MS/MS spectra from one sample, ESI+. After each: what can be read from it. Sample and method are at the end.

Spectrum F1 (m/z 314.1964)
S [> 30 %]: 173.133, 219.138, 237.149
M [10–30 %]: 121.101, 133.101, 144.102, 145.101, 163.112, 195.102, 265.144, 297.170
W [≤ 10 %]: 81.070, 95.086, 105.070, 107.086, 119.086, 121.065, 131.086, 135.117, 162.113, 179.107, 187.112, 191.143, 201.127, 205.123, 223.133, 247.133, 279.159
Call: The ion is C16H28NO5+. Elutes at 8.3 min.
Peak assignments: m/z 81.070 C6H9+ | m/z 95.086 C7H11+ | m/z 105.070 C8H9+ | m/z 107.086 C8H11+ | m/z 119.086 C9H11+ | m/z 121.065 C8H9O+ | m/z 121.101 C9H13+ | m/z 131.086 C10H11+ | m/z 133.101 C10H13+ | m/z 135.117 C10H15+ | m/z 145.101 C11H13+ | m/z 162.113 C7H16NO3+ | m/z 163.112 C11H15O+ | m/z 173.133 C13H17+ | m/z 179.107 C11H15O2+ | m/z 187.112 C13H15O+ | m/z 191.143 C13H19O+ | m/z 195.102 C11H15O3+ | m/z 201.127 C14H17O+ | m/z 205.123 C13H17O2+ | m/z 219.138 C14H19O2+ loss of C2H9NO3 | m/z 223.133 C13H19O3+ loss of C3H9NO2 | m/z 237.149 C14H21O3+ loss of C2H7NO2 | m/z 247.133 C15H19O3+ loss of CH9NO2 | m/z 265.144 C15H21O4+ loss of CH7NO | m/z 279.159 C16H23O4+ loss of H2O + NH3 | m/z 297.170 C16H25O5+ loss of NH3

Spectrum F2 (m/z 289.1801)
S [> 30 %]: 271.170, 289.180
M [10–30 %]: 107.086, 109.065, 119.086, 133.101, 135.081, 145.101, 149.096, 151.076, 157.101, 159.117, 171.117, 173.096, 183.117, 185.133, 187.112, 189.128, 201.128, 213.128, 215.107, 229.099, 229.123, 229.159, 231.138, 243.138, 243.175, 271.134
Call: The ion is C18H25O3+. Elutes at 8.3 min.
Peak assignments: m/z 107.086 C8H11+ | m/z 109.065 C7H9O+ | m/z 119.086 C9H11+ | m/z 133.101 C10H13+ | m/z 135.081 C9H11O+ | m/z 145.101 C11H13+ | m/z 149.096 C10H13O+ | m/z 151.076 C9H11O2+ | m/z 157.101 C12H13+ | m/z 159.117 C12H15+ | m/z 171.117 C13H15+ | m/z 173.096 C12H13O+ | m/z 183.117 C14H15+ | m/z 185.133 C14H17+ | m/z 187.112 C13H15O+ | m/z 189.128 C13H17O+ | m/z 201.128 C14H17O+ loss of C4H8O2 | m/z 213.128 C15H17O+ loss of C3H8O2 | m/z 215.107 C14H15O2+ loss of C4H10O | m/z 229.123 C15H17O2+ loss of C3H8O | m/z 229.159 C16H21O+ loss of C2H4O2 | m/z 231.138 C15H19O2+ loss of C3H6O | m/z 243.138 C16H19O2+ loss of C2H6O | m/z 243.175 C17H23O+ loss of CH2O2 | m/z 271.170 C18H23O2+ loss of H2O | m/z 289.180 C18H25O3+ (precursor)

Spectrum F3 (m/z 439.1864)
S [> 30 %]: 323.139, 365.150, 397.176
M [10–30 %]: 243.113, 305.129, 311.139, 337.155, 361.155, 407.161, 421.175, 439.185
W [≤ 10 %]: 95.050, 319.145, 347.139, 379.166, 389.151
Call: Ion C24H27N2O6+, likely [M+H]+ of C24H26N2O6; structure open. Elutes at 8.3 min.
Peak assignments: m/z 243.113 C14H15N2O2+ | m/z 305.129 C19H17N2O2+ | m/z 311.139 C18H19N2O3+ | m/z 319.145 C20H19N2O2+ | m/z 323.139 C19H19N2O3+ | m/z 337.155 C20H21N2O3+ | m/z 347.139 C21H19N2O3+ loss of C3H8O3 | m/z 361.155 C22H21N2O3+ loss of C2H6O3 | m/z 365.150 C21H21N2O4+ loss of C3H6O2 | m/z 379.166 C22H23N2O4+ loss of C2H4O2 | m/z 389.151 C23H21N2O4+ loss of CH6O2 | m/z 397.176 C22H25N2O5+ loss of C2H2O | m/z 407.161 C23H23N2O5+ loss of CH4O | m/z 421.175 C24H25N2O5+ loss of H2O | m/z 439.185 C24H27N2O6+ (precursor)

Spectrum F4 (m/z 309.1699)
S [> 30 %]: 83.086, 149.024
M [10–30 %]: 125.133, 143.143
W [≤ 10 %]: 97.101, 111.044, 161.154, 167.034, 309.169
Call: The ion is C17H25O5+. Elutes at 8.3 min.
Peak assignments: m/z 83.086 C6H11+ | m/z 125.133 C9H17+ | m/z 143.143 C9H19O+ | m/z 149.024 C8H5O3+ | m/z 161.154 C9H21O2+ | m/z 309.169 C17H25O5+ (precursor)

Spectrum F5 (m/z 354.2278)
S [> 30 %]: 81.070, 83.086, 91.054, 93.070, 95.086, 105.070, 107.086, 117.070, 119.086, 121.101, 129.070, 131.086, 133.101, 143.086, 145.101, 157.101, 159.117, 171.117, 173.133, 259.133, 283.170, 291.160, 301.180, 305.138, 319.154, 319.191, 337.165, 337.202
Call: Ion C19H32NO5+, likely [M+NH4]+ of C19H28O5; structure open. Elutes at 8.3 min.
Peak assignments: m/z 81.070 C6H9+ | m/z 83.086 C6H11+ | m/z 91.054 C7H7+ | m/z 93.070 C7H9+ | m/z 95.086 C7H11+ | m/z 105.070 C8H9+ | m/z 107.086 C8H11+ | m/z 117.070 C9H9+ | m/z 119.086 C9H11+ | m/z 121.101 C9H13+ | m/z 129.070 C10H9+ | m/z 131.086 C10H11+ | m/z 133.101 C10H13+ | m/z 143.086 C11H11+ | m/z 145.101 C11H13+ | m/z 157.101 C12H13+ | m/z 159.117 C12H15+ | m/z 171.117 C13H15+ | m/z 173.133 C13H17+ | m/z 259.133 C16H19O3+ loss of C3H13NO2 | m/z 283.170 C19H23O2+ loss of H9NO3 | m/z 291.160 C17H23O4+ loss of C2H9NO | m/z 301.180 C19H25O3+ loss of 2 H2O + NH3 | m/z 319.191 C19H27O4+ loss of H2O + NH3 | m/z 337.202 C19H29O5+ loss of NH3

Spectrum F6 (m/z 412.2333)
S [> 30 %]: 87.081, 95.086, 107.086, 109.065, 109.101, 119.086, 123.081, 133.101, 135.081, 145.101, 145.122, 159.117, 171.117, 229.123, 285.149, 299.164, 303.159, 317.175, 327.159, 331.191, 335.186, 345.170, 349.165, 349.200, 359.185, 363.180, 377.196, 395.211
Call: Ion C21H34NO7+, likely [M+NH4]+ of C21H30O7; structure open. Elutes at 8.4 min.
Peak assignments: m/z 87.081 C5H11O+ | m/z 95.086 C7H11+ | m/z 107.086 C8H11+ | m/z 109.065 C7H9O+ | m/z 109.101 C8H13+ | m/z 119.086 C9H11+ | m/z 123.081 C8H11O+ | m/z 133.101 C10H13+ | m/z 135.081 C9H11O+ | m/z 145.101 C11H13+ | m/z 145.122 C8H17O2+ | m/z 159.117 C12H15+ | m/z 171.117 C13H15+ | m/z 285.149 C18H21O3+ | m/z 299.164 C19H23O3+ | m/z 303.159 C18H23O4+ | m/z 317.175 C19H25O4+ loss of C2H9NO3 | m/z 327.159 C20H23O4+ loss of CH11NO3 | m/z 331.191 C20H27O4+ loss of CH7NO3 | m/z 335.186 C19H27O5+ loss of C2H7NO2 | m/z 345.170 C20H25O5+ loss of CH9NO2 | m/z 349.165 C19H25O6+ loss of C2H9NO | m/z 359.185 C21H27O5+ loss of 2 H2O + NH3 | m/z 363.180 C20H27O6+ loss of CH7NO | m/z 377.196 C21H29O6+ loss of H2O + NH3

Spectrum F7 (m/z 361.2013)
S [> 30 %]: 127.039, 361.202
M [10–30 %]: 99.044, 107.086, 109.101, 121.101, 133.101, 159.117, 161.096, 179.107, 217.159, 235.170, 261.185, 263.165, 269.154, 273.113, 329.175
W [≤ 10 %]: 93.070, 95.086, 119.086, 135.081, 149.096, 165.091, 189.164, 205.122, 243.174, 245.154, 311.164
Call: The ion is C21H29O5+. Elutes at 8.4 min.
Peak assignments: m/z 93.070 C7H9+ | m/z 95.086 C7H11+ | m/z 99.044 C5H7O2+ | m/z 107.086 C8H11+ | m/z 109.101 C8H13+ | m/z 119.086 C9H11+ | m/z 121.101 C9H13+ | m/z 127.039 C6H7O3+ | m/z 133.101 C10H13+ | m/z 135.081 C9H11O+ | m/z 149.096 C10H13O+ | m/z 159.117 C12H15+ | m/z 161.096 C11H13O+ | m/z 165.091 C10H13O2+ | m/z 179.107 C11H15O2+ | m/z 189.164 C14H21+ | m/z 205.122 C13H17O2+ | m/z 217.159 C15H21O+ | m/z 235.170 C15H23O2+ | m/z 243.174 C17H23O+ | m/z 245.154 C16H21O2+ | m/z 261.185 C17H25O2+ | m/z 263.165 C16H23O3+ loss of C5H6O2 | m/z 269.154 C18H21O2+ loss of C3H8O3 | m/z 273.113 C16H17O4+ loss of C5H12O | m/z 311.164 C20H23O3+ loss of CH6O2 | m/z 329.175 C20H25O4+ loss of CH4O | m/z 361.202 C21H29O5+ (precursor)

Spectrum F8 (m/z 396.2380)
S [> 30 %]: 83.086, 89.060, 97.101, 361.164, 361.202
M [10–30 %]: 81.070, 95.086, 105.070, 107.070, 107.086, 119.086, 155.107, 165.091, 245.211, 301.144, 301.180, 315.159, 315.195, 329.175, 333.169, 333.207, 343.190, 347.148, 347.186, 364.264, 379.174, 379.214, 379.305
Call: Ion C21H34NO6+, likely [M+NH4]+ of C21H30O6; structure open. Elutes at 8.4 min.
Peak assignments: m/z 81.070 C6H9+ | m/z 83.086 C6H11+ | m/z 95.086 C7H11+ | m/z 97.101 C7H13+ | m/z 105.070 C8H9+ | m/z 107.070 C4H11O3+ | m/z 107.086 C8H11+ | m/z 119.086 C9H11+ | m/z 155.107 C9H15O2+ | m/z 165.091 C10H13O2+ | m/z 245.211 C14H29O3+ | m/z 301.144 C18H21O4+ loss of C3H13NO2 | m/z 301.180 C19H25O3+ loss of C2H9NO3 | m/z 315.159 C19H23O4+ loss of C2H11NO2 | m/z 315.195 C20H27O3+ loss of CH7NO3 | m/z 329.175 C20H25O4+ loss of CH9NO2 | m/z 333.207 C20H29O4+ loss of CH5NO2 | m/z 343.190 C21H27O4+ loss of 2 H2O + NH3 | m/z 347.186 C20H27O5+ loss of CH7NO | m/z 361.202 C21H29O5+ loss of H2O + NH3

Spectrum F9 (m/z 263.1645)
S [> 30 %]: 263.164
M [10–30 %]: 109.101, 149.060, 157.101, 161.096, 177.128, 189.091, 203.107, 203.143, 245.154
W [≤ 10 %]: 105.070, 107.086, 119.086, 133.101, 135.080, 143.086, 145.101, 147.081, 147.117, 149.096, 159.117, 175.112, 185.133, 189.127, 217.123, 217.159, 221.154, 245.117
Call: The ion is C16H23O3+. Elutes at 8.5 min.
Peak assignments: m/z 105.070 C8H9+ | m/z 107.086 C8H11+ | m/z 109.101 C8H13+ | m/z 119.086 C9H11+ | m/z 133.101 C10H13+ | m/z 135.080 C9H11O+ | m/z 143.086 C11H11+ | m/z 145.101 C11H13+ | m/z 147.081 C10H11O+ | m/z 147.117 C11H15+ | m/z 149.060 C9H9O2+ | m/z 149.096 C10H13O+ | m/z 157.101 C12H13+ | m/z 159.117 C12H15+ | m/z 161.096 C11H13O+ | m/z 175.112 C12H15O+ loss of C4H8O2 | m/z 177.128 C12H17O+ loss of C4H6O2 | m/z 185.133 C14H17+ loss of C2H6O3 | m/z 189.091 C12H13O2+ loss of C4H10O | m/z 189.127 C13H17O+ loss of C3H6O2 | m/z 203.107 C13H15O2+ loss of C3H8O | m/z 203.143 C14H19O+ loss of C2H4O2 | m/z 217.123 C14H17O2+ loss of C2H6O | m/z 217.159 C15H21O+ loss of CH2O2 | m/z 221.154 C14H21O2+ loss of C2H2O | m/z 245.154 C16H21O2+ loss of H2O | m/z 263.164 C16H23O3+ (precursor)

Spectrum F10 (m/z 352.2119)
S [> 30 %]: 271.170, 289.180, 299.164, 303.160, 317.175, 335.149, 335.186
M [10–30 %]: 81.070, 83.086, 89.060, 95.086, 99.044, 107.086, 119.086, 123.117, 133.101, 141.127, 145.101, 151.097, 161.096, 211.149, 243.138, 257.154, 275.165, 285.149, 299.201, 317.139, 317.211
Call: Ion C19H30NO5+, likely [M+NH4]+ of C19H26O5; structure open. Elutes at 8.5 min.
Peak assignments: m/z 81.070 C6H9+ | m/z 83.086 C6H11+ | m/z 95.086 C7H11+ | m/z 99.044 C5H7O2+ | m/z 107.086 C8H11+ | m/z 119.086 C9H11+ | m/z 123.117 C9H15+ | m/z 133.101 C10H13+ | m/z 141.127 C9H17O+ | m/z 145.101 C11H13+ | m/z 151.097 C6H15O4+ | m/z 161.096 C11H13O+ | m/z 211.149 C16H19+ | m/z 243.138 C16H19O2+ | m/z 257.154 C17H21O2+ loss of C2H9NO3 | m/z 271.170 C18H23O2+ loss of CH7NO3 | m/z 275.165 C17H23O3+ loss of C2H7NO2 | m/z 285.149 C18H21O3+ loss of CH9NO2 | m/z 289.180 C18H25O3+ loss of CH5NO2 | m/z 299.164 C19H23O3+ loss of 2 H2O + NH3 | m/z 303.160 C18H23O4+ loss of CH7NO | m/z 317.175 C19H25O4+ loss of H2O + NH3 | m/z 335.186 C19H27O5+ loss of NH3

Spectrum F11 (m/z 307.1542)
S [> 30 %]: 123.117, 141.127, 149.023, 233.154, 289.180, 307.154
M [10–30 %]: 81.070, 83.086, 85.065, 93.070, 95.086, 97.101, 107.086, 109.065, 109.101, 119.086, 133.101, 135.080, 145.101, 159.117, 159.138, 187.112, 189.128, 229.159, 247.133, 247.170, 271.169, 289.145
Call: Ion C17H23O5+, likely [M+H]+ of C17H22O5; structure open. Elutes at 8.5 min.
Possible structures for C17H22O5 [M+H]+ (probability): 0.16 2-(4-methyl-7-oxooctoxy)carbonylbenzoic acid, CC(=O)CCC(C)CCCOC(=O)c1ccccc1C(=O)O | 0.84 something else
Peak assignments: m/z 81.070 C6H9+ | m/z 83.086 C6H11+ | m/z 85.065 C5H9O+ | m/z 93.070 C7H9+ | m/z 95.086 C7H11+ | m/z 97.101 C7H13+ | m/z 107.086 C8H11+ | m/z 109.065 C7H9O+ | m/z 109.101 C8H13+ | m/z 119.086 C9H11+ | m/z 123.117 C9H15+ | m/z 133.101 C10H13+ | m/z 135.080 C9H11O+ | m/z 141.127 C9H17O+ | m/z 145.101 C11H13+ | m/z 149.023 C8H5O3+ | m/z 159.117 C12H15+ | m/z 159.138 C9H19O2+ | m/z 187.112 C13H15O+ | m/z 189.128 C13H17O+ | m/z 229.159 C16H21O+ loss of CH2O4 | m/z 233.154 C15H21O2+ loss of C2H2O3 | m/z 247.133 C15H19O3+ loss of C2H4O2 | m/z 289.145 C17H21O4+ loss of H2O | m/z 307.154 C17H23O5+ (precursor)

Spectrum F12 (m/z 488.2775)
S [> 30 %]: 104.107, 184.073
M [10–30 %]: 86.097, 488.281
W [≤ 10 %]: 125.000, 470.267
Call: lysophosphatidylcholine; LPC 16:4; C24H42NO7P; [M+H]+. Elutes at 8.5 min.
Peak assignments: m/z 86.097 C5H12N+ | m/z 104.107 C5H14NO+ | m/z 125.000 C2H6O4P+ | m/z 184.073 C5H15NO4P+ | m/z 470.267 C24H41NO6P+ loss of H2O | m/z 488.281 C24H43NO7P+ (precursor)

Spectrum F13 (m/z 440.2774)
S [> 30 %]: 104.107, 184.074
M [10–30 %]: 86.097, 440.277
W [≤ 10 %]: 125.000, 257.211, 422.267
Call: Fragments are those of a lysophosphatidylcholine. Mass fits LPC 12:0, C20H42NO7P, as [M+H]+. Elutes at 8.6 min.
Peak assignments: m/z 86.097 C5H12N+ | m/z 104.107 C5H14NO+ | m/z 125.000 C2H6O4P+ | m/z 184.074 C5H15NO4P+ | m/z 257.211 C15H29O3+ | m/z 422.267 C20H41NO6P+ loss of H2O | m/z 440.277 C20H43NO7P+ (precursor)

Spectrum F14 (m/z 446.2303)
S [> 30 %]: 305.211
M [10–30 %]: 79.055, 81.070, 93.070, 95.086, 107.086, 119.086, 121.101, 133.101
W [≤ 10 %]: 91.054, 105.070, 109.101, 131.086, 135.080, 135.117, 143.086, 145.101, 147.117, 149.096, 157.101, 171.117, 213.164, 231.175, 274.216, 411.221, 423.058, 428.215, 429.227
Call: Fragments are those of a lysophosphatidylethanolamine. Mass fits LPE 16:4, C21H36NO7P, as [M+H]+. Elutes at 8.6 min.
Peak assignments: m/z 79.055 C6H7+ | m/z 81.070 C6H9+ | m/z 91.054 C7H7+ | m/z 93.070 C7H9+ | m/z 95.086 C7H11+ | m/z 105.070 C8H9+ | m/z 107.086 C8H11+ | m/z 109.101 C8H13+ | m/z 119.086 C9H11+ | m/z 121.101 C9H13+ | m/z 131.086 C10H11+ | m/z 133.101 C10H13+ | m/z 135.080 C9H11O+ | m/z 135.117 C10H15+ | m/z 143.086 C11H11+ | m/z 145.101 C11H13+ | m/z 147.117 C11H15+ | m/z 149.096 C10H13O+ | m/z 157.101 C12H13+ | m/z 171.117 C13H15+ | m/z 213.164 C16H21+ | m/z 231.175 C16H23O+ | m/z 274.216 C18H28NO+ | m/z 305.211 C19H29O3+

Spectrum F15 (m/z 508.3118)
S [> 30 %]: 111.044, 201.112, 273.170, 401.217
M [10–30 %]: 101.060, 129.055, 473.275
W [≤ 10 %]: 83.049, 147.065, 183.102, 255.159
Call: Ion C24H46NO10+, likely [M+NH4]+ of C24H42O10; structure open. Elutes at 8.6 min.
Possible structures for C24H42O10 [M+NH4]+ (probability): 0.40 O=C(CCCCC(=O)OCCCCOC(=O)CCCCC(=O)OCCCCO)OCCCCO | 0.60 something else
Peak assignments: m/z 83.049 C5H7O+ | m/z 101.060 C5H9O2+ | m/z 111.044 C6H7O2+ | m/z 129.055 C6H9O3+ | m/z 147.065 C6H11O4+ | m/z 183.102 C10H15O3+ | m/z 201.112 C10H17O4+ | m/z 255.159 C14H23O4+ | m/z 273.170 C14H25O5+ | m/z 473.275 C24H41O9+ loss of H2O + NH3

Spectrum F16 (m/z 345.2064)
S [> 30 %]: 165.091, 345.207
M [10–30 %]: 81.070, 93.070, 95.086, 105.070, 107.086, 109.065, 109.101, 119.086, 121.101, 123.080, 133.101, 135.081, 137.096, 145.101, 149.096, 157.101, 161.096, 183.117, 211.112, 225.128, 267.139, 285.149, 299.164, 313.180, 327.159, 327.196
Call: The ion is C21H29O4+. Elutes at 8.6 min.
Peak assignments: m/z 81.070 C6H9+ | m/z 93.070 C7H9+ | m/z 95.086 C7H11+ | m/z 105.070 C8H9+ | m/z 107.086 C8H11+ | m/z 109.065 C7H9O+ | m/z 109.101 C8H13+ | m/z 119.086 C9H11+ | m/z 121.101 C9H13+ | m/z 123.080 C8H11O+ | m/z 133.101 C10H13+ | m/z 135.081 C9H11O+ | m/z 137.096 C9H13O+ | m/z 145.101 C11H13+ | m/z 149.096 C10H13O+ | m/z 157.101 C12H13+ | m/z 161.096 C11H13O+ | m/z 165.091 C10H13O2+ | m/z 183.117 C14H15+ | m/z 211.112 C15H15O+ | m/z 225.128 C16H17O+ | m/z 267.139 C18H19O2+ loss of C3H10O2 | m/z 285.149 C18H21O3+ loss of C3H8O | m/z 299.164 C19H23O3+ loss of C2H6O | m/z 313.180 C20H25O3+ loss of CH4O | m/z 327.196 C21H27O3+ loss of H2O | m/z 345.207 C21H29O4+ (precursor)

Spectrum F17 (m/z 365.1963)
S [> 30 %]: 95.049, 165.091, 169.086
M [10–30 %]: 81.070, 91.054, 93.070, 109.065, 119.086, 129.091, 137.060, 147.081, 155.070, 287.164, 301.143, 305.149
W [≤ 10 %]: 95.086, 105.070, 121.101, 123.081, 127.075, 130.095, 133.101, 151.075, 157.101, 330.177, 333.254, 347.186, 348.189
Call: The ion is C20H29O6+. Elutes at 8.6 min.
Peak assignments: m/z 81.070 C6H9+ | m/z 91.054 C7H7+ | m/z 93.070 C7H9+ | m/z 95.049 C6H7O+ | m/z 95.086 C7H11+ | m/z 105.070 C8H9+ | m/z 109.065 C7H9O+ | m/z 119.086 C9H11+ | m/z 121.101 C9H13+ | m/z 123.081 C8H11O+ | m/z 127.075 C7H11O2+ | m/z 129.091 C7H13O2+ | m/z 133.101 C10H13+ | m/z 137.060 C8H9O2+ | m/z 147.081 C10H11O+ | m/z 151.075 C9H11O2+ | m/z 155.070 C8H11O3+ | m/z 157.101 C12H13+ | m/z 165.091 C10H13O2+ | m/z 169.086 C9H13O3+ | m/z 287.164 C18H23O3+ loss of C2H6O3 | m/z 301.143 C18H21O4+ loss of C2H8O2 | m/z 347.186 C20H27O5+ loss of H2O

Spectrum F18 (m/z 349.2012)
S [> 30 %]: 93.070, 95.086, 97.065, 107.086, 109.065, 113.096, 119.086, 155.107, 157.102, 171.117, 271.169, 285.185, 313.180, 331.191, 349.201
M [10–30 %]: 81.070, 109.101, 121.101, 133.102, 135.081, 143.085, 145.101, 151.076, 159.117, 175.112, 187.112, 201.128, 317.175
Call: The ion is C20H29O5+. Elutes at 8.6 min.
Peak assignments: m/z 81.070 C6H9+ | m/z 93.070 C7H9+ | m/z 95.086 C7H11+ | m/z 97.065 C6H9O+ | m/z 107.086 C8H11+ | m/z 109.065 C7H9O+ | m/z 109.101 C8H13+ | m/z 113.096 C7H13O+ | m/z 119.086 C9H11+ | m/z 121.101 C9H13+ | m/z 133.102 C10H13+ | m/z 135.081 C9H11O+ | m/z 143.085 C11H11+ | m/z 145.101 C11H13+ | m/z 151.076 C9H11O2+ | m/z 155.107 C9H15O2+ | m/z 157.102 C12H13+ | m/z 159.117 C12H15+ | m/z 171.117 C13H15+ | m/z 175.112 C12H15O+ | m/z 187.112 C13H15O+ | m/z 201.128 C14H17O+ | m/z 271.169 C18H23O2+ loss of C2H6O3 | m/z 285.185 C19H25O2+ loss of CH2O2 + H2O | m/z 313.180 C20H25O3+ loss of 2 H2O | m/z 317.175 C19H25O4+ loss of CH4O | m/z 331.191 C20H27O4+ loss of H2O | m/z 349.201 C20H29O5+ (precursor)

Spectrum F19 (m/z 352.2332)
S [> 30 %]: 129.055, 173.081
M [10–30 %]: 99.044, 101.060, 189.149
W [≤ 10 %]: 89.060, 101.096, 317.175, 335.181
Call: Ion C16H34NO7+, likely [M+NH4]+ of C16H30O7; structure open. Elutes at 8.6 min.
Possible structures for C16H30O7 [M+NH4]+ (probability): 0.18 CCCCOCCOCCOCCOC(=O)CCCC(=O)OC (in silico) | 0.82 something else
Peak assignments: m/z 89.060 C4H9O2+ | m/z 99.044 C5H7O2+ | m/z 101.060 C5H9O2+ | m/z 101.096 C6H13O+ | m/z 129.055 C6H9O3+ | m/z 173.081 C8H13O4+ | m/z 189.149 C10H21O3+

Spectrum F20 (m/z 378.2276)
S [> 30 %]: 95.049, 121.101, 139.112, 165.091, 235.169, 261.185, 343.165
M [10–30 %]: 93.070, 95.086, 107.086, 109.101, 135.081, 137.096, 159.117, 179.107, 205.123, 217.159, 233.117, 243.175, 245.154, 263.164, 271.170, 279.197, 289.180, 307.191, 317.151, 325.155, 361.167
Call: The ion is C21H32NO5+. Elutes at 8.7 min.
Peak assignments: m/z 93.070 C7H9+ | m/z 95.049 C6H7O+ | m/z 95.086 C7H11+ | m/z 107.086 C8H11+ | m/z 109.101 C8H13+ | m/z 121.101 C9H13+ | m/z 135.081 C9H11O+ | m/z 137.096 C9H13O+ | m/z 139.112 C9H15O+ | m/z 159.117 C12H15+ | m/z 165.091 C10H13O2+ | m/z 179.107 C11H15O2+ | m/z 205.123 C13H17O2+ | m/z 217.159 C15H21O+ | m/z 233.117 C14H17O3+ | m/z 235.169 C15H23O2+ | m/z 243.175 C17H23O+ | m/z 245.154 C16H21O2+ | m/z 261.185 C17H25O2+ | m/z 263.164 C16H23O3+ | m/z 271.170 C18H23O2+ | m/z 279.197 C17H27O3+ loss of C4H5NO2 | m/z 289.180 C18H25O3+ loss of C3H7NO2 | m/z 307.191 C18H27O4+ loss of C3H5NO

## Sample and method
Source given for the study: Ocean Environmental Samples
Acquired on: Q Exactive
Method: Q Exactive
Data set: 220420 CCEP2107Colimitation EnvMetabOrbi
